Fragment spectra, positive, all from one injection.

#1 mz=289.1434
57.0340 [49] (C3H5O+)
67.0545 [31]
81.0700 [57] (C6H9+)
90.9766 [491]
93.0699 [79] (C7H9+)
95.0852 [38]
105.0701 [28]
107.0853 [27]
109.0647 [44] (C7H9O+)
109.1010 [53] (C8H13+)
121.1011 [22]
135.0802 [113] (C9H11O+)
149.1321 [24]
153.0548 [28]
159.0802 [40]
161.0599 [28]
173.0960 [57] (C12H13O+)
187.1122 [28]
189.1640 [32]
191.0707 [72] (C11H11O3+)
201.0907 [33]
201.1269 [49] (C14H17O+)
203.0703 [29]
211.1118 [35]
215.0709 [29]
215.1430 [123] (C15H19O+)
220.9347 [113]
225.1265 [47] (C16H17O+)
229.0862 [116] (C14H13O3+)
229.1221 [137] (C15H17O2+)
243.1376 [206] (C16H19O2+)
253.1222 [91] (C17H17O2+)
271.1327 [999] (C17H19O3+)
289.1436 [675] (precursor)
Annotation: The ion is C17H21O4+. (p = 0.99). Eluted at 404 s.

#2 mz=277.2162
55.0547 [75] (C4H7+)
57.0702 [69] (C4H9+)
67.0545 [257] (C5H7+)
69.0702 [162] (C5H9+)
71.0858 [90] (C5H11+)
79.0545 [281] (C6H7+)
81.0700 [319] (C6H9+)
83.0492 [65] (C5H7O+)
83.0857 [109] (C6H11+)
91.0543 [140] (C7H7+)
93.0699 [550] (C7H9+)
95.0492 [83] (C6H7O+)
95.0856 [267] (C7H11+)
97.0647 [73] (C6H9O+)
99.0803 [72] (C6H11O+)
105.0700 [133] (C8H9+)
107.0855 [331] (C8H11+)
109.1010 [156] (C8H13+)
119.0852 [124] (C9H11+)
121.1011 [349] (C9H13+)
123.1165 [66] (C9H15+)
131.0852 [70] (C10H11+)
133.1010 [193] (C10H13+)
135.1168 [404] (C10H15+)
145.1014 [89] (C11H13+)
147.1165 [163] (C11H15+)
149.1325 [204] (C11H17+)
151.1117 [68] (C10H15O+)
161.1320 [163] (C12H17+)
163.1483 [89] (C12H19+)
175.1473 [52] (C13H19+)
189.1273 [52] (C13H17O+)
235.1694 [192] (C15H23O2+)
249.2223 [53]
259.2055 [135] (C18H27O+)
277.2161 [999] (precursor)
Annotation: The ion is C18H29O2+. (p = 1.00). Eluted at 394 s.

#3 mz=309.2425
55.0547 [128] (C4H7+)
67.0546 [279] (C5H7+)
69.0702 [210] (C5H9+)
71.0858 [204] (C5H11+)
79.0544 [145] (C6H7+)
81.0700 [332] (C6H9+)
83.0857 [175] (C6H11+)
91.0543 [110] (C7H7+)
93.0700 [324] (C7H9+)
95.0490 [231] (C6H7O+)
95.0855 [300] (C7H11+)
97.0649 [69] (C6H9O+)
97.1011 [97] (C7H13+)
99.0807 [128] (C6H11O+)
105.0696 [99] (C8H9+)
107.0856 [212] (C8H11+)
109.0649 [103] (C7H9O+)
109.1014 [154] (C8H13+)
119.0854 [93] (C9H11+)
121.1013 [166] (C9H13+)
125.0959 [112] (C8H13O+)
133.1012 [166] (C10H13+)
135.0801 [134] (C9H11O+)
135.1166 [157] (C10H15+)
147.1165 [143] (C11H15+)
149.1326 [144] (C11H17+)
151.1114 [182] (C10H15O+)
161.1325 [102] (C12H17+)
163.1477 [94] (C12H19+)
165.1277 [126] (C11H17O+)
175.1488 [67] (C13H19+)
231.0653 [235]
249.0751 [238]
259.2055 [139] (C18H27O+)
277.2162 [999] (C18H29O2+)
309.2430 [320] (precursor)
Annotation: Level 3: related to FA 18:3;O, with +CH2 (+14.0157 Da). Likely C19H32O3, observed as [M+H]+. Most simply one more CH2 (methylated form or homolog), position undetermined. Treat the relationship as a lead only. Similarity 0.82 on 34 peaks. Eluted at 396 s.

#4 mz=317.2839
55.0547 [65] (C4H7+)
67.0545 [100] (C5H7+)
69.0702 [140] (C5H9+)
71.0494 [57] (C4H7O+)
81.0700 [456] (C6H9+)
83.0857 [93] (C6H11+)
85.0649 [491] (C5H9O+)
93.0699 [182] (C7H9+)
95.0856 [621] (C7H11+)
97.1011 [97] (C7H13+)
105.0699 [155] (C8H9+)
107.0855 [338] (C8H11+)
109.1012 [425] (C8H13+)
119.0855 [175] (C9H11+)
121.1012 [305] (C9H13+)
123.1167 [226] (C9H15+)
125.0963 [86] (C8H13O+)
133.1012 [166] (C10H13+)
135.1167 [325] (C10H15+)
137.1325 [94] (C10H17+)
145.1011 [55] (C11H13+)
147.1168 [275] (C11H15+)
149.1325 [420] (C11H17+)
159.1169 [70] (C12H15+)
161.1324 [292] (C12H17+)
163.1481 [269] (C12H19+)
173.1324 [75] (C13H17+)
175.1482 [184] (C13H19+)
177.1639 [111] (C13H21+)
189.1640 [186] (C14H21+)
191.1790 [160] (C14H23+)
203.1795 [156] (C15H23+)
207.1742 [55] (C14H23O+)
217.1952 [431] (C16H25+)
231.2105 [78] (C17H27+)
317.2837 [999] (precursor)
Annotation: The ion is C22H37O+. (p = 0.99). Eluted at 413 s.
Ranked candidates for C22H36O [M+H]+: CC(=O)C1(C)CCC2C3CCC4CCCCC4(C)C3CCC21C (0.10); CCC1CCC2C3CCC4CC(=O)C(C)CC4(C)C3CCC12C (0.08); other (0.82)

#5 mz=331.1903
201.1273 [36]
215.1071 [23]
229.1227 [82] (C15H17O2+)
257.1171 [246] (C16H17O3+)
275.1277 [999] (C16H19O4+)
331.1898 [105] (precursor)
Annotation: The ion is C20H27O4+. (p = 0.99). Eluted at 388 s.

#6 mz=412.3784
57.0704 [42] (C4H9+)
62.0605 [156] (C2H8NO+)
81.0701 [40] (C6H9+)
83.0856 [18]
84.0809 [37] (C5H10N+)
85.0649 [85] (C5H9O+)
102.0913 [184] (C5H12NO+)
123.1168 [51] (C9H15+)
255.2318 [588] (C16H31O2+)
272.2583 [118] (C16H34NO2+)
312.2896 [814] (C19H38NO2+)
412.3783 [999] (precursor)
Annotation: Likely formula C25H49NO3 ([M+H]+, ion C25H50NO3+). Class: Fatty Acyls. (p = 0.90). Eluted at 391 s.
Ranked candidates for C25H49NO3 [M+H]+: CCCCCCCCCCCCCC(=O)OCCN1C(C)(C)CC(O)CC1(C)C (in silico) (0.18); other (0.82)

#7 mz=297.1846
67.0546 [203] (C5H7+)
69.0702 [117] (C5H9+)
71.0858 [960] (C5H11+)
79.0545 [120] (C6H7+)
81.0701 [546] (C6H9+)
83.0856 [167] (C6H11+)
85.1013 [103] (C6H13+)
91.0544 [117] (C7H7+)
93.0700 [213] (C7H9+)
95.0855 [433] (C7H11+)
97.1009 [130] (C7H13+)
99.0804 [999] (C6H11O+)
105.0697 [122] (C8H9+)
107.0854 [258] (C8H11+)
109.1008 [141] (C8H13+)
119.0854 [185] (C9H11+)
121.1013 [188] (C9H13+)
123.1167 [117] (C9H15+)
131.0860 [117] (C10H11+)
135.1169 [178] (C10H15+)
145.1008 [137] (C11H13+)
147.1165 [475] (C11H15+)
157.0651 [108] (C11H9O+)
157.1016 [140] (C12H13+)
163.1115 [108] (C11H15O+)
163.1485 [179] (C12H19+)
165.1274 [239] (C11H17O+)
181.1004 [115] (C14H13+)
195.1164 [172] (C15H15+)
209.1328 [165] (C16H17+)
243.2099 [105]
251.1795 [140] (C19H23+)
261.2214 [213]
279.1750 [188] (C20H23O+)
279.2319 [606]
297.1862 [673] (precursor)
Annotation: The ion is C20H25O2+. (p = 0.98). Eluted at 411 s.

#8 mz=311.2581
55.0547 [212] (C4H7+)
67.0546 [449] (C5H7+)
69.0702 [417] (C5H9+)
79.0544 [122] (C6H7+)
81.0700 [786] (C6H9+)
83.0856 [292] (C6H11+)
93.0699 [262] (C7H9+)
95.0855 [790] (C7H11+)
97.0648 [166] (C6H9O+)
97.1012 [514] (C7H13+)
99.0805 [111] (C6H11O+)
107.0855 [440] (C8H11+)
109.1012 [628] (C8H13+)
119.0854 [104] (C9H11+)
121.1012 [317] (C9H13+)
123.1168 [288] (C9H15+)
125.0960 [393] (C8H13O+)
131.0854 [106] (C10H11+)
133.1011 [150] (C10H13+)
135.0804 [123] (C9H11O+)
135.1167 [302] (C10H15+)
137.1326 [153] (C10H17+)
139.1113 [177] (C9H15O+)
147.1167 [115] (C11H15+)
149.1325 [119] (C11H17+)
153.1270 [138] (C10H17O+)
173.1321 [119]
182.0442 [276]
188.0705 [186]
195.0287 [92]
203.1277 [175]
243.2106 [138] (C18H27+)
255.0656 [105]
261.2217 [381] (C18H29O+)
279.2320 [999] (C18H31O2+)
311.2575 [199] (precursor)
Annotation: The ion is C19H35O3+. (p = 1.00). Eluted at 394 s.

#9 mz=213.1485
55.0548 [153] (C4H7+)
57.0340 [122] (C3H5O+)
57.0703 [76] (C4H9+)
63.9439 [29]
67.0546 [229] (C5H7+)
69.0336 [41] (C4H5O+)
69.0702 [999] (C5H9+)
71.0493 [81] (C4H7O+)
73.0651 [31]
79.0545 [366] (C6H7+)
81.0701 [416] (C6H9+)
83.0493 [129] (C5H7O+)
83.0856 [166] (C6H11+)
85.0649 [53] (C5H9O+)
88.0758 [30]
88.1065 [31]
91.0544 [69] (C7H7+)
93.0699 [589] (C7H9+)
95.0855 [265] (C7H11+)
97.0648 [460] (C6H9O+)
97.1012 [125] (C7H13+)
107.0856 [470] (C8H11+)
109.1011 [115] (C8H13+)
111.0803 [99] (C7H11O+)
111.1168 [170] (C8H15+)
119.0854 [54] (C9H11+)
121.1012 [460] (C9H13+)
131.0855 [97] (C10H11+)
135.1167 [767] (C10H15+)
139.1116 [289] (C9H15O+)
145.1009 [83] (C11H13+)
153.1277 [233] (C10H17O+)
157.1003 [37]
163.1109 [71] (C11H15O+)
182.1877 [29]
Annotation: The ion is C12H21O3+. (p = 1.00). Eluted at 390 s.

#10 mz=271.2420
57.0702 [48] (C4H9+)
67.0546 [34] (C5H7+)
69.0701 [46] (C5H9+)
81.0700 [115] (C6H9+)
91.0540 [26] (C7H7+)
93.0697 [42] (C7H9+)
95.0856 [182] (C7H11+)
105.0700 [66] (C8H9+)
107.0852 [87] (C8H11+)
109.1011 [156] (C8H13+)
119.0854 [132] (C9H11+)
121.1013 [130] (C9H13+)
123.1167 [102] (C9H15+)
131.0859 [29] (C10H11+)
133.1011 [115] (C10H13+)
135.0023 [37]
135.1164 [89] (C10H15+)
145.1010 [119] (C11H13+)
147.1167 [95] (C11H15+)
149.1324 [122] (C11H17+)
159.1167 [242] (C12H15+)
161.1323 [220] (C12H17+)
163.1481 [106] (C12H19+)
173.1325 [128] (C13H17+)
175.1481 [116] (C13H19+)
177.1644 [45] (C13H21+)
187.1482 [125] (C14H19+)
201.1642 [157] (C15H21+)
207.7990 [28]
215.1791 [130] (C16H23+)
229.1959 [30] (C17H25+)
271.2417 [999] (precursor)
Annotation: The ion is C20H31+. (p = 1.00). Eluted at 409 s.

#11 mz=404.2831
56.0500 [379] (C3H6N+)
72.0573 [56]
74.0240 [516] (C2H4NO2+)
75.0265 [269] (C3H7S+)
96.9764 [51]
149.0266 [199] (C5H9O3S+)
166.0532 [999] (C5H12NO3S+)
294.2809 [162]
340.2847 [979] (C20H38NO3+)
383.2891 [67]
404.2784 [65] (precursor)
Annotation: Likely formula C21H41NO4S ([M+H]+, ion C21H42NO4S+). Class: Carboxylic acids and derivatives. (p = 0.99). Eluted at 402 s.
Ranked candidates for C21H41NO4S [M+H]+: 2-(hexadecanoylamino)-4-methylsulfinylbutanoic acid, CCCCCCCCCCCCCCCC(=O)NC(CCS(C)=O)C(=O)O (in silico) (0.16); other (0.84)

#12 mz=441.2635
81.0701 [76] (C6H9+)
93.0700 [107] (C7H9+)
95.0857 [91] (C7H11+)
105.0699 [35]
107.0857 [57] (C8H11+)
109.1013 [58] (C8H13+)
119.0856 [71] (C9H11+)
121.1011 [141] (C9H13+)
123.1169 [31]
133.1009 [88] (C10H13+)
134.1087 [30]
135.1165 [56] (C10H15+)
139.0387 [25]
145.1011 [42] (C11H13+)
147.1169 [65] (C11H15+)
151.0388 [44] (C8H7O3+)
153.0546 [999] (C8H9O3+)
159.1168 [79] (C12H15+)
161.1322 [35]
167.0703 [81] (C9H11O3+)
173.1324 [29]
175.0754 [31]
175.1485 [21]
177.0551 [28]
179.0698 [32]
187.1486 [55] (C14H19+)
191.0702 [27]
193.0858 [366] (C11H13O3+)
205.0859 [30]
219.1015 [31]
233.1538 [98] (C15H21O2+)
287.1655 [21]
289.2156 [23]
395.2589 [26]
423.2539 [44] (C27H35O4+)
441.2618 [70] (precursor)
Annotation: The ion is C27H37O5+. (p = 0.99). Eluted at 401 s.

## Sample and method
Source given for the study: environmental samples
Acquired on: Q Exactive
Run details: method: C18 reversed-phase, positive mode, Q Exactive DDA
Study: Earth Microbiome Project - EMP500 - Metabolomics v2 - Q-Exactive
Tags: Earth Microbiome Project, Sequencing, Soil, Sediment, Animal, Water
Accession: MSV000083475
